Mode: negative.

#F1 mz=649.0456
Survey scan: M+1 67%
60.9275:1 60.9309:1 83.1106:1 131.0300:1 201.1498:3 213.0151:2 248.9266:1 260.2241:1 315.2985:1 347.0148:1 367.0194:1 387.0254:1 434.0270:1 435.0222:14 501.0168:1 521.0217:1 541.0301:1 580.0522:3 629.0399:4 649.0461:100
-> No annotation. Observed at 6.6 min.

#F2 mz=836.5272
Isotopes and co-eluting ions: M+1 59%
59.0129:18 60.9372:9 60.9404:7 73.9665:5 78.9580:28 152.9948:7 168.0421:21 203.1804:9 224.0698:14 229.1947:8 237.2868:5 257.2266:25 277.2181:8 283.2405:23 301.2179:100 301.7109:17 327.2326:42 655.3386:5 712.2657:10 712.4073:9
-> Ion C49H75NO8P-, likely [M-H]- of C49H76NO8P; structure open. Class: Glycerophospholipids. (p = 0.94). Observed at 7.9 min.
Candidates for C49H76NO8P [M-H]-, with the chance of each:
CCC=CCC=CCC=CCC=CCC=CCC=CCCC(=O)OC(COC(=O)CCCC=CCC=CCC=CCC=CCC=CCC)COP(=O)(O)OCCN(C)C, p=30%
CCC=CCC=CCC=CCC=CCC=CCC=CCCC(=O)OCC(COP(=O)(O)OCCN(C)C)OC(=O)CCCC=CCC=CCC=CCC=CCC=CCC, p=25%
none of these, p=45%

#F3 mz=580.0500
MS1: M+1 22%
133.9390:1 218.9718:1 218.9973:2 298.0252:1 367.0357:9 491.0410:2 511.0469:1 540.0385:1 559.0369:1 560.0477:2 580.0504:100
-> Not annotated. Observed at 4.4 min.

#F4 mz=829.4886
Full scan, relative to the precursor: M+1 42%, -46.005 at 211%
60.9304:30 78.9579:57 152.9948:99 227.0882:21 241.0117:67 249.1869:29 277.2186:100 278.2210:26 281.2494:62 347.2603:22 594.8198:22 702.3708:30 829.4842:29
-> [M-H]- of PI 16:3_18:1, C43H75O13P (rule-based lipid annotation). Observed at 7.9 min.

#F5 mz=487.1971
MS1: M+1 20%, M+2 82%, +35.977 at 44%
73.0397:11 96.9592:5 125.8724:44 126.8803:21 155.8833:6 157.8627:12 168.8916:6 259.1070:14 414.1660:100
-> Unknown. Observed at 5.1 min.

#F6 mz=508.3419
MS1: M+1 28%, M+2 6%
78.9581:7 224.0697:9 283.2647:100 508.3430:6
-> Ion C25H51NO7P-, likely [M-H]- of C25H52NO7P; structure open. Class: Glycerophospholipids. (p = 0.99). Observed at 4.6 min.
Candidates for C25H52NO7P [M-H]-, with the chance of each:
CCCCCCCCCCCCCCCCCC(=O)OCC(O)COP(=O)(O)OCCN(C)C, p=47%
none of these, p=53%

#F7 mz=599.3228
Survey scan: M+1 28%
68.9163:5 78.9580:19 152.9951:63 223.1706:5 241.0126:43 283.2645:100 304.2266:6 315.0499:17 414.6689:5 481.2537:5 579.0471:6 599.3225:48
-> Level 3: LPI 18:0 | C27H53O12P | [M-H]-. Branching and the place of the chain on the backbone are not determined. Observed at 3.8 min.

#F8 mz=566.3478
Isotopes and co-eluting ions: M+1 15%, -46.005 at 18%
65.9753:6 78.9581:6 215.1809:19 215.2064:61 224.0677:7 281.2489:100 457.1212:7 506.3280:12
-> LPC 18:1, C26H52NO7P, [M+HCOO]-; lysophosphatidylcholine by its class-specific fragments. Observed at 3.9 min.

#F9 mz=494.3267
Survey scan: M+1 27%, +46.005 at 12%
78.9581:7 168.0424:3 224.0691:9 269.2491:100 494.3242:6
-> Ion C24H49NO7P-, likely [M-H]- of C24H50NO7P; structure open. (p = 0.91). Observed at 4.0 min.

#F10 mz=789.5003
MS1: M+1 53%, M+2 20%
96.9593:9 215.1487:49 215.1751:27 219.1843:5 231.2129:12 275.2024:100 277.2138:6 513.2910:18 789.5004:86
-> No confident match or formula. Observed at 3.9 min.

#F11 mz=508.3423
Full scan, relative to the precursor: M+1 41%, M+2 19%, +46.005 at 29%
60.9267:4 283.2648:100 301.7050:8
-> Ion C25H51NO7P-, likely [M-H]- of C25H52NO7P; structure open. Class: Glycerophospholipids. (p = 0.97). Observed at 4.4 min.
Candidates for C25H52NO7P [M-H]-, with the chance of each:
CCCCCCCCCCCCCCCCCC(=O)OCC(O)COP(=O)(O)OCCN(C)C, p=47%
none of these, p=53%

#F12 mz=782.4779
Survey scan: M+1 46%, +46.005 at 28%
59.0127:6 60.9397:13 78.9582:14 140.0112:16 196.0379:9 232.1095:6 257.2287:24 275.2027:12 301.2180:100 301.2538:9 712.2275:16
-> phosphatidylethanolamine; PE 20:5_20:5; C45H70NO8P; [M-H]-. Observed at 7.8 min.

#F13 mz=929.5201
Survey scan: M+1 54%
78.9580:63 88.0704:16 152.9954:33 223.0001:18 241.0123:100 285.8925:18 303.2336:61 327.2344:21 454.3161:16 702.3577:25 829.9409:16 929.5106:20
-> Lipid: PI 20:4_22:6 (C51H79O13P, [M-H]-). Double-bond positions are not determined. Observed at 8.0 min.

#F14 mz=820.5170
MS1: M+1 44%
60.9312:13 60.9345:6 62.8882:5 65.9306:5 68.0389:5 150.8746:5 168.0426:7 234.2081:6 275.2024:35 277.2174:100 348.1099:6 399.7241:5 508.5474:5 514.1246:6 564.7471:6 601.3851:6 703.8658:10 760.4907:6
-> PC 18:3_18:4, C44H74NO8P, [M+HCOO]-; phosphatidylcholine by its class-specific fragments. Observed at 7.3 min.

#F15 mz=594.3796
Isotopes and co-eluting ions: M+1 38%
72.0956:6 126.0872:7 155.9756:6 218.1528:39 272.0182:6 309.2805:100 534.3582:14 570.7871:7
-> lysophosphatidylcholine; LPC 20:1; C28H56NO7P; [M+HCOO]-. Observed at 4.6 min.

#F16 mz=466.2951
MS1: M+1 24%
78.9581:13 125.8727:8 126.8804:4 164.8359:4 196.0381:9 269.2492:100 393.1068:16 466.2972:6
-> lysophosphatidylethanolamine; LPE 17:0; C22H46NO7P; [M-H]-. Observed at 4.1 min.

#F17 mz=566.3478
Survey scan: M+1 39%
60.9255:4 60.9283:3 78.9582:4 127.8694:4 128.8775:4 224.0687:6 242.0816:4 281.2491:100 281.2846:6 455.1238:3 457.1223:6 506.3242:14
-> LPC 18:1, C26H52NO7P, [M+HCOO]-; lysophosphatidylcholine by its class-specific fragments. Observed at 3.7 min.

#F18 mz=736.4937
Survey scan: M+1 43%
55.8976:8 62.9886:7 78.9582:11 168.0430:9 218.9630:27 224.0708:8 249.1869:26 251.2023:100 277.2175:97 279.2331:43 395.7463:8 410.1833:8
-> Ion C41H71NO8P-, likely [M-H]- of C41H72NO8P; structure open. Class: Glycerophospholipids. (p = 0.91). Observed at 7.8 min.

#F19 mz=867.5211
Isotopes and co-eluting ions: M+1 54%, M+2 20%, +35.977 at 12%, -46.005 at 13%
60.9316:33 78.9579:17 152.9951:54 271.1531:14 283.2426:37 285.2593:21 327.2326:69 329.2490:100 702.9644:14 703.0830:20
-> Level 3: PG 22:5_22:6 | C50H77O10P | [M-H]-. Observed at 7.9 min.

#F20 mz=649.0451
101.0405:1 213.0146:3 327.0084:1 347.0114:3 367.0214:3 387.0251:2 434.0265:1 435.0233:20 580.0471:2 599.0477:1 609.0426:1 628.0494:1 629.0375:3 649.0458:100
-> Not annotated. Observed at 5.9 min.

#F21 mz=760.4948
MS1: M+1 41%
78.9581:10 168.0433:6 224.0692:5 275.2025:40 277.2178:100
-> Ion C43H71NO8P-, likely [M-H]- of C43H72NO8P; structure open. Class: Glycerophospholipids. (p = 0.96). Observed at 7.3 min.
Candidates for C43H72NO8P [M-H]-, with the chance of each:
CCC=CCC=CCC=CCC=CCCCCC(=O)OC(COC(=O)CCCCCCCC=CCC=CCC=CCC)COP(=O)(O)OCCN(C)C, p=30%
none of these, p=70%

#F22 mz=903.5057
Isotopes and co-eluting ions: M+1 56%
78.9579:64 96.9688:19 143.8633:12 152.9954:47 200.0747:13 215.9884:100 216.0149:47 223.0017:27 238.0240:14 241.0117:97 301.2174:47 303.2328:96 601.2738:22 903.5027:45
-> Level 3: PI 20:4_20:5 | C49H77O13P | [M-H]-. Observed at 7.4 min.

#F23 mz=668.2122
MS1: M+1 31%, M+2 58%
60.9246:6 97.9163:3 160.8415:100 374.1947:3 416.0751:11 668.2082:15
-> Unassigned. Observed at 6.4 min.

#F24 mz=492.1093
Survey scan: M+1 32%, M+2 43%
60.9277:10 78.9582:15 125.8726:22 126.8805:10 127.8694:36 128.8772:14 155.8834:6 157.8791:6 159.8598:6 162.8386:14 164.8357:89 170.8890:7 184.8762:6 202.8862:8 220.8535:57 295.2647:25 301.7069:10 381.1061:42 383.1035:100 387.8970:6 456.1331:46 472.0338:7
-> Not annotated. Observed at 4.6 min.

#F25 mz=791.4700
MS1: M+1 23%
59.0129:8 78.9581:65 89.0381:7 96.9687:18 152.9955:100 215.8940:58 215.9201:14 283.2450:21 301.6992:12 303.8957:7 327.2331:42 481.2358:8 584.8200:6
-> Head-group and chain ions give phosphatidic acid: PA 22:6_22:6, C47H69O8P, [M-H]-. Observed at 7.9 min.

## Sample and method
Source: Danio rerio
Acquired on: Thermo Q Exactive HF-X Orbitrap
Preparation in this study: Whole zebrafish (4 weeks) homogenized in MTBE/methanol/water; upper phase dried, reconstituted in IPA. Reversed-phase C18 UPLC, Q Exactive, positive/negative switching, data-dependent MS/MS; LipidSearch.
Study design: Lipidomics of skeletal muscle from zebrafish lacking Tango2, a gene mutated in human episodic rhabdomyolysis, compared with wild-type siblings. The study asks how Tango2 deficiency alters glycerolipid composition at the basal state.
Method: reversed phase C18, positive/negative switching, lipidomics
Genotype: tango2 mutant
Material: muscle
Time: 4 weeks
Data set: Lipidomics of Tango2 Deficient and Wildtype Zebrafish Muscle Tissue
